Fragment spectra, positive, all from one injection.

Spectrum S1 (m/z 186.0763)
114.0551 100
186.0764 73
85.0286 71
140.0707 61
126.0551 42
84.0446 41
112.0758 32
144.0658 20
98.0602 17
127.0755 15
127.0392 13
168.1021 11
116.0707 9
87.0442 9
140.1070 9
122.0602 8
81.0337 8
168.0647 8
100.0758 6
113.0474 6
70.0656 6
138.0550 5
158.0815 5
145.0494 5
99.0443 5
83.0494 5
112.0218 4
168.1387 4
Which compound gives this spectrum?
Composition C8H12NO4+; not identified further. Estimated probability 1.00. RT 369 s.
Fragment ions: m/z 186.0764 C8H12NO4+ (precursor); m/z 158.0815 C7H12NO3+ (loss of CO); m/z 145.0494 C6H9O4+ (loss of C2H3N); m/z 144.0658 C6H10NO3+ (loss of C2H2O); m/z 140.0707 C7H10NO2+ (loss of CH2O2); m/z 138.0550 C7H8NO2+ (loss of CH4O2); m/z 127.0755 C7H11O2+ (loss of CHNO2); m/z 127.0392 C6H7O3+ (loss of C2H5NO); m/z 126.0551 C6H8NO2+ (loss of C2H4O2); m/z 122.0602 C7H8NO+ (loss of CH2O2 + H2O); m/z 116.0707 C5H10NO2+ (loss of C3H2O2); m/z 114.0551 C5H8NO2+ (loss of C3H4O2); m/z 112.0758 C6H10NO+ (loss of C2H2O3); m/z 100.0758 C5H10NO+ (loss of C3H2O3); m/z 99.0443 C5H7O2+ (loss of C3H5NO2); m/z 98.0602 C5H8NO+ (loss of C3H4O3); m/z 87.0442 C4H7O2+ (loss of C4H5NO2); m/z 85.0286 C4H5O2+; m/z 84.0446 C4H6NO+; m/z 83.0494 C5H7O+; m/z 81.0337 C5H5O+; m/z 70.0656 C4H8N+

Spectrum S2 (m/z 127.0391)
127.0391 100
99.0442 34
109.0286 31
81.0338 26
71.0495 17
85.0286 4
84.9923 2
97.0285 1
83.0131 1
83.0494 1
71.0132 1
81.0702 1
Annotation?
Composition C6H7O3+; not identified further. Estimated probability 1.00. RT 367 s.
Fragment ions: m/z 127.0391 C6H7O3+ (precursor); m/z 109.0286 C6H5O2+ (loss of H2O); m/z 99.0442 C5H7O2+ (loss of CO); m/z 85.0286 C4H5O2+ (loss of C2H2O); m/z 84.9923 C3HO3+ (loss of C3H6); m/z 81.0338 C5H5O+ (loss of CH2O2); m/z 71.0495 C4H7O+ (loss of C2O2)

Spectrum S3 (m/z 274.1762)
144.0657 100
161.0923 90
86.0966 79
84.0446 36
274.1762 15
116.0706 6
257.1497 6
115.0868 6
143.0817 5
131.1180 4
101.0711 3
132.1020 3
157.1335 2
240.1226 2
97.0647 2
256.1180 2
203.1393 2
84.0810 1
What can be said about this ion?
C12H24N3O4+; most likely C12H23N3O4 as [M+H]+. No structure assigned. Class: Carboxylic acids and derivatives. Estimated probability 1.00. RT 364 s.
Fragment ions: m/z 274.1762 C12H24N3O4+ (precursor); m/z 257.1497 C12H21N2O4+ (loss of NH3); m/z 161.0923 C6H13N2O3+; m/z 144.0657 C6H10NO3+; m/z 143.0817 C6H11N2O2+; m/z 131.1180 C6H15N2O+; m/z 116.0706 C5H10NO2+; m/z 115.0868 C5H11N2O+; m/z 86.0966 C5H12N+; m/z 84.0446 C4H6NO+
Candidates for C12H23N3O4 [M+H]+, with the chance of each: 0.13 COC(=O)C(CCC(N)=O)NC(=O)C(N)CC(C)C (in silico); 0.05 CCC(C)C(N)C(=O)NC(CCC(N)=O)C(=O)OC (in silico); 0.82 something else

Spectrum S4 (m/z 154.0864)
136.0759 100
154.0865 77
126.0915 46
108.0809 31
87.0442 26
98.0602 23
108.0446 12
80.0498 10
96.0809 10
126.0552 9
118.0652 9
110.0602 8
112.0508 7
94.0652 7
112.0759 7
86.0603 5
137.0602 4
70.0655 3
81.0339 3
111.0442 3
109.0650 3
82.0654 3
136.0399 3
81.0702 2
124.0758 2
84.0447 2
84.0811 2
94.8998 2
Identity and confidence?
Composition C8H12NO2+; not identified further. Estimated probability 1.00. RT 365 s.
Fragment ions: m/z 154.0865 C8H12NO2+ (precursor); m/z 137.0602 C8H9O2+ (loss of NH3); m/z 136.0759 C8H10NO+ (loss of H2O); m/z 126.0915 C7H12NO+ (loss of CO); m/z 126.0552 C6H8NO2+ (loss of C2H4); m/z 118.0652 C8H8N+ (loss of 2 H2O); m/z 112.0759 C6H10NO+ (loss of C2H2O); m/z 110.0602 C6H8NO+ (loss of C2H4O); m/z 108.0809 C7H10N+ (loss of CH2O2); m/z 108.0446 C6H6NO+ (loss of C2H6O); m/z 98.0602 C5H8NO+ (loss of C3H4O); m/z 96.0809 C6H10N+ (loss of C2H2O2); m/z 94.0652 C6H8N+ (loss of C2H4O2); m/z 87.0442 C4H7O2+ (loss of C4H5N); m/z 86.0603 C4H8NO+ (loss of C4H4O); m/z 80.0498 C5H6N+ (loss of C3H6O2)

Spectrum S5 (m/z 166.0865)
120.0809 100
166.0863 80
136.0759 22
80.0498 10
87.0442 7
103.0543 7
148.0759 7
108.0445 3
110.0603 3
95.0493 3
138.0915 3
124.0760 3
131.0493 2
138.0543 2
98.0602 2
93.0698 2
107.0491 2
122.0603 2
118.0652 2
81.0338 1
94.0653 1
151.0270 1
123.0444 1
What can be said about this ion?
Composition C9H12NO2+; not identified further. Estimated probability 0.99. RT 364 s.
Fragment ions: m/z 166.0863 C9H12NO2+ (precursor); m/z 148.0759 C9H10NO+ (loss of H2O); m/z 136.0759 C8H10NO+ (loss of CH2O); m/z 120.0809 C8H10N+ (loss of CH2O2); m/z 103.0543 C8H7+ (loss of CH5NO2); m/z 87.0442 C4H7O2+ (loss of C5H5N); m/z 80.0498 C5H6N+ (loss of C4H6O2)

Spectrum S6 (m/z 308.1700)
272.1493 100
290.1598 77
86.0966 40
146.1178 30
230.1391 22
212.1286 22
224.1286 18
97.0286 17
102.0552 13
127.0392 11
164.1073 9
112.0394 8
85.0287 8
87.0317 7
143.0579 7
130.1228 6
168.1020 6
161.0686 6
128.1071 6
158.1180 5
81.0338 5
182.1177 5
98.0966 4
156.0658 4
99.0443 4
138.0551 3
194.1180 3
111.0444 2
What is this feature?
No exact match. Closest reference: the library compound, CC(C)CC(NC(C=O)C(O)C(O)C(O)CO)C(=O)O ([M+H]+ 294.1547), shifted by +14.0157 (+CH2). Likely C13H25NO7, observed as [M+H]+. The scaffold is a hypothesis. RT 371 s.
Fragment ions: m/z 290.1598 C13H24NO6+ (loss of H2O); m/z 272.1493 C13H22NO5+ (loss of 2 H2O); m/z 230.1391 C11H20NO4+ (loss of C2H6O3); m/z 224.1286 C12H18NO3+ (loss of CH8O4); m/z 212.1286 C11H18NO3+ (loss of C2H8O4); m/z 194.1180 C11H16NO2+; m/z 182.1177 C10H16NO2+; m/z 164.1073 C10H14NO+; m/z 158.1180 C8H16NO2+; m/z 156.0658 C7H10NO3+; m/z 146.1178 C7H16NO2+; m/z 128.1071 C7H14NO+; m/z 127.0392 C6H7O3+; m/z 111.0444 C6H7O2+; m/z 99.0443 C5H7O2+; m/z 97.0286 C5H5O2+; m/z 86.0966 C5H12N+; m/z 85.0287 C4H5O2+

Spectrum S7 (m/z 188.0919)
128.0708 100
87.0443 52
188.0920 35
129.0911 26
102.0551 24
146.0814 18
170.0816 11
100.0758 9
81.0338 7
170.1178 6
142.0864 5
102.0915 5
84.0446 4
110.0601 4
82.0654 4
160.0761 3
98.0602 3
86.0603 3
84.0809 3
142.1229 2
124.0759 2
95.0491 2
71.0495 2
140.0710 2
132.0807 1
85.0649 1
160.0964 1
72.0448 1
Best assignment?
Composition C8H14NO4+; not identified further. Estimated probability 0.99. RT 370 s.
Fragment ions: m/z 188.0920 C8H14NO4+ (precursor); m/z 170.0816 C8H12NO3+ (loss of H2O); m/z 146.0814 C6H12NO3+ (loss of C2H2O); m/z 142.0864 C7H12NO2+ (loss of CH2O2); m/z 129.0911 C7H13O2+ (loss of CHNO2); m/z 128.0708 C6H10NO2+ (loss of C2H4O2); m/z 102.0915 C5H12NO+ (loss of C3H2O3); m/z 102.0551 C4H8NO2+ (loss of C4H6O2); m/z 100.0758 C5H10NO+ (loss of C3H4O3); m/z 87.0443 C4H7O2+; m/z 84.0446 C4H6NO+; m/z 81.0338 C5H5O+

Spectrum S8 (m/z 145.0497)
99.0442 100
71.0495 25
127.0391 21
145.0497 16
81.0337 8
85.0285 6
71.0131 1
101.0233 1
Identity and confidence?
Composition C6H9O4+; not identified further. Estimated probability 1.00. RT 372 s.
Fragment ions: m/z 145.0497 C6H9O4+ (precursor); m/z 127.0391 C6H7O3+ (loss of H2O); m/z 99.0442 C5H7O2+ (loss of CH2O2); m/z 85.0285 C4H5O2+ (loss of C2H4O2); m/z 81.0337 C5H5O+ (loss of CH2O2 + H2O); m/z 71.0495 C4H7O+ (loss of C2H2O3)

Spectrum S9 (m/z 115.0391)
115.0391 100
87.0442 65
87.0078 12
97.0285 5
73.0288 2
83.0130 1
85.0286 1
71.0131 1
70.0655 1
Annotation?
Composition C5H7O3+; not identified further. Estimated probability 1.00. RT 370 s.
Fragment ions: m/z 115.0391 C5H7O3+ (precursor); m/z 97.0285 C5H5O2+ (loss of H2O); m/z 87.0442 C4H7O2+ (loss of CO); m/z 87.0078 C3H3O3+ (loss of C2H4)

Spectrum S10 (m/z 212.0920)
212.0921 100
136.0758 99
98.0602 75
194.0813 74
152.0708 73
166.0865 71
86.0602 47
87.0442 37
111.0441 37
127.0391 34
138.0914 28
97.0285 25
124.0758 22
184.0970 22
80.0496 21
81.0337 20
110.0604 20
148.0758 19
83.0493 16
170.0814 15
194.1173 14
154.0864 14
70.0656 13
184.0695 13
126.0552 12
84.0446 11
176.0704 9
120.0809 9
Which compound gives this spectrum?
Composition C10H14NO4+; not identified further. Estimated probability 0.99. RT 372 s.
Fragment ions: m/z 212.0921 C10H14NO4+ (precursor); m/z 194.0813 C10H12NO3+ (loss of H2O); m/z 184.0970 C9H14NO3+ (loss of CO); m/z 176.0704 C10H10NO2+ (loss of 2 H2O); m/z 170.0814 C8H12NO3+ (loss of C2H2O); m/z 166.0865 C9H12NO2+ (loss of CH2O2); m/z 154.0864 C8H12NO2+ (loss of C2H2O2); m/z 152.0708 C8H10NO2+ (loss of C2H4O2); m/z 148.0758 C9H10NO+ (loss of CH2O2 + H2O); m/z 138.0914 C8H12NO+ (loss of C2H2O3); m/z 136.0758 C8H10NO+ (loss of C2H4O3); m/z 127.0391 C6H7O3+ (loss of C4H7NO); m/z 126.0552 C6H8NO2+ (loss of C4H6O2); m/z 124.0758 C7H10NO+ (loss of C3H4O3); m/z 120.0809 C8H10N+ (loss of C2H4O4); m/z 111.0441 C6H7O2+; m/z 110.0604 C6H8NO+; m/z 98.0602 C5H8NO+; m/z 97.0285 C5H5O2+; m/z 87.0442 C4H7O2+; m/z 86.0602 C4H8NO+; m/z 84.0446 C4H6NO+; m/z 83.0493 C5H7O+; m/z 81.0337 C5H5O+; m/z 80.0496 C5H6N+; m/z 70.0656 C4H8N+

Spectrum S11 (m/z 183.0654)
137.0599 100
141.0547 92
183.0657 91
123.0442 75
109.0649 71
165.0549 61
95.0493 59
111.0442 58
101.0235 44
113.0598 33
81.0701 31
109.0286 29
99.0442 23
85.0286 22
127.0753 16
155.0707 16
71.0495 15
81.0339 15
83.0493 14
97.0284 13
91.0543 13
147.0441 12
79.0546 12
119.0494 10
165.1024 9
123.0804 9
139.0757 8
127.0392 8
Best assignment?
Composition C9H11O4+; not identified further. Estimated probability 0.99. RT 369 s.
Fragment ions: m/z 183.0657 C9H11O4+ (precursor); m/z 165.0549 C9H9O3+ (loss of H2O); m/z 155.0707 C8H11O3+ (loss of CO); m/z 147.0441 C9H7O2+ (loss of 2 H2O); m/z 141.0547 C7H9O3+ (loss of C2H2O); m/z 139.0757 C8H11O2+ (loss of CO2); m/z 137.0599 C8H9O2+ (loss of CH2O2); m/z 127.0753 C7H11O2+ (loss of C2O2); m/z 127.0392 C6H7O3+ (loss of C3H4O); m/z 123.0442 C7H7O2+ (loss of C2H4O2); m/z 119.0494 C8H7O+ (loss of CH2O2 + H2O); m/z 113.0598 C6H9O2+ (loss of C3H2O2); m/z 111.0442 C6H7O2+ (loss of C3H4O2); m/z 109.0649 C7H9O+ (loss of C2H2O3); m/z 109.0286 C6H5O2+ (loss of C3H6O2); m/z 101.0235 C4H5O3+ (loss of C5H6O); m/z 99.0442 C5H7O2+ (loss of C4H4O2); m/z 97.0284 C5H5O2+ (loss of C4H6O2); m/z 95.0493 C6H7O+ (loss of C3H4O3); m/z 91.0543 C7H7+ (loss of C2H4O4); m/z 85.0286 C4H5O2+ (loss of C5H6O2); m/z 83.0493 C5H7O+; m/z 81.0701 C6H9+; m/z 81.0339 C5H5O+; m/z 79.0546 C6H7+; m/z 71.0495 C4H7O+

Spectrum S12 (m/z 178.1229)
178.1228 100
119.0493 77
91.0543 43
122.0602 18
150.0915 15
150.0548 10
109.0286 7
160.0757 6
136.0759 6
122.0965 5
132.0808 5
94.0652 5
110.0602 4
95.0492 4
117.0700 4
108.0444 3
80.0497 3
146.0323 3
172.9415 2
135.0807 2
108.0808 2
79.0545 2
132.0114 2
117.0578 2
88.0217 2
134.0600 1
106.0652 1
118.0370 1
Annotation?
Composition C11H16NO+; not identified further. Estimated probability 1.00. RT 368 s.
Fragment ions: m/z 178.1228 C11H16NO+ (precursor); m/z 150.0915 C9H12NO+ (loss of C2H4); m/z 136.0759 C8H10NO+ (loss of C3H6); m/z 132.0808 C9H10N+ (loss of C2H6O); m/z 122.0965 C8H12N+ (loss of C3H4O); m/z 122.0602 C7H8NO+ (loss of C4H8); m/z 119.0493 C8H7O+ (loss of C3H9N); m/z 117.0700 C9H9+ (loss of C2H7NO); m/z 110.0602 C6H8NO+ (loss of C5H8); m/z 108.0444 C6H6NO+ (loss of C5H10); m/z 95.0492 C6H7O+ (loss of C5H9N); m/z 94.0652 C6H8N+ (loss of C5H8O); m/z 91.0543 C7H7+ (loss of C4H9NO)

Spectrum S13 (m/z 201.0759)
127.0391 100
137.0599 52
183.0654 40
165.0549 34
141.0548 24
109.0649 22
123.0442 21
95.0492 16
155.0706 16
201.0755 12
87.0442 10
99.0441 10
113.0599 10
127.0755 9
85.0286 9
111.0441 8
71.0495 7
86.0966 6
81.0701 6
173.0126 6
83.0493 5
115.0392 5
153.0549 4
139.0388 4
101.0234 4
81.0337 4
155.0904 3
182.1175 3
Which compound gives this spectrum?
Composition C9H13O5+; not identified further. Estimated probability 0.99. RT 369 s.
Fragment ions: m/z 201.0755 C9H13O5+ (precursor); m/z 183.0654 C9H11O4+ (loss of H2O); m/z 165.0549 C9H9O3+ (loss of 2 H2O); m/z 155.0706 C8H11O3+ (loss of CH2O2); m/z 141.0548 C7H9O3+ (loss of C2H4O2); m/z 137.0599 C8H9O2+ (loss of CH2O2 + H2O); m/z 127.0755 C7H11O2+ (loss of C2H2O3); m/z 127.0391 C6H7O3+ (loss of C3H6O2); m/z 123.0442 C7H7O2+ (loss of C2H6O3); m/z 115.0392 C5H7O3+ (loss of C4H6O2); m/z 113.0599 C6H9O2+ (loss of C3H4O3); m/z 111.0441 C6H7O2+ (loss of C3H6O3); m/z 109.0649 C7H9O+ (loss of C2H4O4); m/z 99.0441 C5H7O2+; m/z 95.0492 C6H7O+; m/z 87.0442 C4H7O2+; m/z 85.0286 C4H5O2+; m/z 83.0493 C5H7O+; m/z 81.0701 C6H9+; m/z 71.0495 C4H7O+

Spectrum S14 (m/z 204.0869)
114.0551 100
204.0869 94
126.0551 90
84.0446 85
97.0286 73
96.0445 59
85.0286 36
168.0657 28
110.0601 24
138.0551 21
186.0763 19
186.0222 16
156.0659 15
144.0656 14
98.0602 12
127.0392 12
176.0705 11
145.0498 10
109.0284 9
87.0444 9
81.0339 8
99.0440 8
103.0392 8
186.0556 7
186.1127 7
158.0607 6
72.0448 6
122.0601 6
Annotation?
Composition C8H14NO5+; not identified further. Class: Organooxygen compounds. Estimated probability 1.00. RT 371 s.
Fragment ions: m/z 204.0869 C8H14NO5+ (precursor); m/z 186.0763 C8H12NO4+ (loss of H2O); m/z 168.0657 C8H10NO3+ (loss of 2 H2O); m/z 156.0659 C7H10NO3+ (loss of CH4O2); m/z 145.0498 C6H9O4+ (loss of C2H5NO); m/z 144.0656 C6H10NO3+ (loss of C2H4O2); m/z 138.0551 C7H8NO2+ (loss of CH6O3); m/z 127.0392 C6H7O3+ (loss of C2H7NO2); m/z 126.0551 C6H8NO2+ (loss of C2H6O3); m/z 122.0601 C7H8NO+ (loss of CH6O4); m/z 114.0551 C5H8NO2+ (loss of C3H6O3); m/z 110.0601 C6H8NO+ (loss of C2H6O4); m/z 109.0284 C6H5O2+ (loss of C2H9NO3); m/z 103.0392 C4H7O3+; m/z 99.0440 C5H7O2+; m/z 98.0602 C5H8NO+; m/z 97.0286 C5H5O2+; m/z 96.0445 C5H6NO+; m/z 87.0444 C4H7O2+; m/z 85.0286 C4H5O2+; m/z 84.0446 C4H6NO+; m/z 81.0339 C5H5O+; m/z 72.0448 C3H6NO+
Candidates, with the chance of each: 0.20 CC1=NC2C(O1)OC(CO)C(O)C2O as [M+H]+; 0.05 N-acetylglucosamine, CC(=O)NC1C(O)OC(CO)C(O)C1O as [M+H-H2O]+; 0.75 something else

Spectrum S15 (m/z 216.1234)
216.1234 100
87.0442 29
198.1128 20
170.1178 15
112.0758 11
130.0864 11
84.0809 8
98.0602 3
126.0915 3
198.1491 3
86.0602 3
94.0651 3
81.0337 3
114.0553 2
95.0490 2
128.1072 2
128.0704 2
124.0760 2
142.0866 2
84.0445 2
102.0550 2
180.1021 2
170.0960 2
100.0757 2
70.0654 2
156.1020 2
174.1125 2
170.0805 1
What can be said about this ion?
C10H18NO4+; most likely C10H17NO4 as [M+H]+. No structure assigned. Estimated probability 0.86. RT 369 s.
Fragment ions: m/z 216.1234 C10H18NO4+ (precursor); m/z 198.1128 C10H16NO3+ (loss of H2O); m/z 180.1021 C10H14NO2+ (loss of 2 H2O); m/z 174.1125 C8H16NO3+ (loss of C2H2O); m/z 170.1178 C9H16NO2+ (loss of CH2O2); m/z 170.0805 C8H12NO3+ (loss of C2H6O); m/z 156.1020 C8H14NO2+ (loss of C2H4O2); m/z 142.0866 C7H12NO2+ (loss of C3H6O2); m/z 130.0864 C6H12NO2+ (loss of C4H6O2); m/z 128.1072 C7H14NO+ (loss of C3H4O3); m/z 128.0704 C6H10NO2+ (loss of C4H8O2); m/z 126.0915 C7H12NO+ (loss of C3H6O3); m/z 124.0760 C7H10NO+ (loss of C3H8O3); m/z 114.0553 C5H8NO2+; m/z 112.0758 C6H10NO+; m/z 102.0550 C4H8NO2+; m/z 100.0757 C5H10NO+; m/z 98.0602 C5H8NO+; m/z 95.0490 C6H7O+; m/z 94.0651 C6H8N+; m/z 87.0442 C4H7O2+; m/z 86.0602 C4H8NO+; m/z 84.0809 C5H10N+; m/z 84.0445 C4H6NO+; m/z 81.0337 C5H5O+; m/z 70.0654 C4H8N+

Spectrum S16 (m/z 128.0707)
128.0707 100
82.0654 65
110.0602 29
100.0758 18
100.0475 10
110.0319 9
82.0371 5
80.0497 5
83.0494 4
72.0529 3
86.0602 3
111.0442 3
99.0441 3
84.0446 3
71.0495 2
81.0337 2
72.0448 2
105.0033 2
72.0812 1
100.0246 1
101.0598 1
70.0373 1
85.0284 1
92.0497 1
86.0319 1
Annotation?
Composition C6H10NO2+; not identified further. Estimated probability 1.00. RT 371 s.
Fragment ions: m/z 128.0707 C6H10NO2+ (precursor); m/z 111.0442 C6H7O2+ (loss of NH3); m/z 110.0602 C6H8NO+ (loss of H2O); m/z 100.0758 C5H10NO+ (loss of CO); m/z 99.0441 C5H7O2+ (loss of CH3N); m/z 86.0602 C4H8NO+ (loss of C2H2O); m/z 84.0446 C4H6NO+ (loss of C2H4O); m/z 83.0494 C5H7O+ (loss of CH3NO); m/z 82.0654 C5H8N+ (loss of CH2O2); m/z 80.0497 C5H6N+ (loss of CH4O2)

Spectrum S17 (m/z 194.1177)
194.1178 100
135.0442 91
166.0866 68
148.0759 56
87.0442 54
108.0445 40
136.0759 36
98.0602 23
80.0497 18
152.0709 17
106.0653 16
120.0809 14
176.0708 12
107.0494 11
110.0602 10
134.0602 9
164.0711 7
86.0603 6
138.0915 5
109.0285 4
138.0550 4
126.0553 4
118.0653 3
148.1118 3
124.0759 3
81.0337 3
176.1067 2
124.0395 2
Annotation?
C11H16NO2+; most likely C11H15NO2 as [M+H]+. No structure assigned. Estimated probability 0.85. RT 366 s.
Fragment ions: m/z 194.1178 C11H16NO2+ (precursor); m/z 166.0866 C9H12NO2+ (loss of C2H4); m/z 164.0711 C9H10NO2+ (loss of C2H6); m/z 152.0709 C8H10NO2+ (loss of C3H6); m/z 148.0759 C9H10NO+ (loss of C2H6O); m/z 138.0915 C8H12NO+ (loss of C3H4O); m/z 138.0550 C7H8NO2+ (loss of C4H8); m/z 136.0759 C8H10NO+ (loss of C3H6O); m/z 135.0442 C8H7O2+ (loss of C3H9N); m/z 134.0602 C8H8NO+ (loss of C3H8O); m/z 120.0809 C8H10N+ (loss of C3H6O2); m/z 110.0602 C6H8NO+ (loss of C5H8O); m/z 109.0285 C6H5O2+ (loss of C5H11N); m/z 108.0445 C6H6NO+ (loss of C5H10O); m/z 107.0494 C7H7O+ (loss of C4H9NO); m/z 106.0653 C7H8N+ (loss of C4H8O2); m/z 98.0602 C5H8NO+ (loss of C6H8O); m/z 87.0442 C4H7O2+; m/z 86.0603 C4H8NO+; m/z 80.0497 C5H6N+
Candidates, with the chance of each: 0.05 isoproterenol, CC(C)NCC(O)c1ccc(O)c(O)c1 as [M+H-H2O]+; 0.05 2-phenyl-2-(propylamino)acetic acid, CCCNC(C(=O)O)c1ccccc1 as [M+H]+; 0.03 2-phenyl-2-(propan-2-ylamino)acetic acid, CC(C)NC(C(=O)O)c1ccccc1 as [M+H]+; 0.87 something else

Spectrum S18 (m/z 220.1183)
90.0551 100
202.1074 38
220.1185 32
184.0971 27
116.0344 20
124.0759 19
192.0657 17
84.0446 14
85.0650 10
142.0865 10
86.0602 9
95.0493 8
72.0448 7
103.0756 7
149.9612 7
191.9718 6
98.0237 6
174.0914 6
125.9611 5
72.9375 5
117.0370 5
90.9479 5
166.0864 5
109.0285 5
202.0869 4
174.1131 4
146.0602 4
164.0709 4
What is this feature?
C9H17NO5, [M+H]+: pantothenic acid or an isomer (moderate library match). CC(C)(CO)C(O)C(=O)NCCC(=O)O. (Organooxygen compounds). RT 365 s.
Fragment ions: m/z 220.1185 C9H18NO5+ (precursor); m/z 202.1074 C9H16NO4+ (loss of H2O); m/z 184.0971 C9H14NO3+ (loss of 2 H2O); m/z 174.1131 C8H16NO3+ (loss of CH2O2); m/z 166.0864 C9H12NO2+ (loss of 3 H2O); m/z 142.0865 C7H12NO2+ (loss of C2H6O3); m/z 124.0759 C7H10NO+ (loss of C2H8O4); m/z 116.0344 C4H6NO3+; m/z 103.0756 C5H11O2+; m/z 98.0237 C4H4NO2+; m/z 95.0493 C6H7O+; m/z 90.0551 C3H8NO2+; m/z 85.0650 C5H9O+; m/z 72.0448 C3H6NO+

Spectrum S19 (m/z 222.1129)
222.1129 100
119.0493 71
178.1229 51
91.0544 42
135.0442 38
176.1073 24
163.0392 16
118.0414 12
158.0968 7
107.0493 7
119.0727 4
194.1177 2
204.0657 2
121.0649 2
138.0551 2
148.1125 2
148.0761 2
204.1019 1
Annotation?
Composition C12H16NO3+; not identified further. Estimated probability 1.00. RT 367 s.
Fragment ions: m/z 222.1129 C12H16NO3+ (precursor); m/z 178.1229 C11H16NO+ (loss of CO2); m/z 176.1073 C11H14NO+ (loss of CH2O2); m/z 163.0392 C9H7O3+ (loss of C3H9N); m/z 158.0968 C11H12N+ (loss of CH2O2 + H2O); m/z 135.0442 C8H7O2+ (loss of C4H9NO); m/z 119.0493 C8H7O+; m/z 118.0414 C8H6O+•; m/z 107.0493 C7H7O+; m/z 91.0544 C7H7+

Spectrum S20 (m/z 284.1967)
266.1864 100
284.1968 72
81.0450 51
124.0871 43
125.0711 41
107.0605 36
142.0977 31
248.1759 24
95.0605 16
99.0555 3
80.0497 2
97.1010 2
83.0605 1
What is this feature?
C14H26N3O3+; most likely C14H25N3O3 as [M+H]+. No structure assigned. Estimated probability 1.00. RT 367 s.
Fragment ions: m/z 284.1968 C14H26N3O3+ (precursor); m/z 266.1864 C14H24N3O2+ (loss of H2O); m/z 248.1759 C14H22N3O+ (loss of 2 H2O); m/z 142.0977 C6H12N3O+; m/z 125.0711 C6H9N2O+; m/z 124.0871 C6H10N3+; m/z 107.0605 C6H7N2+; m/z 95.0605 C5H7N2+; m/z 81.0450 C4H5N2+
Candidates for C14H25N3O3 [M+H]+, with the chance of each: 0.07 CCCCCC(O)CC(=O)NC(CO)Cc1cnc[nH]1 (in silico); 0.03 CCC(O)CCCCC(=O)NC(CO)Cc1cnc[nH]1 (in silico); 0.03 O=C(CCCCCCCO)NC(CO)Cc1cnc[nH]1 (in silico); 0.87 something else

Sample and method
Organism: Solanum lycopersicum
MS platform: Q Exactive
This injection: material: Seed; extract: methanol-water (1:1); method: Scherzo column, positive ESI, Q Exactive
Data set: Tomato Endophyte Positive Mode
Accession: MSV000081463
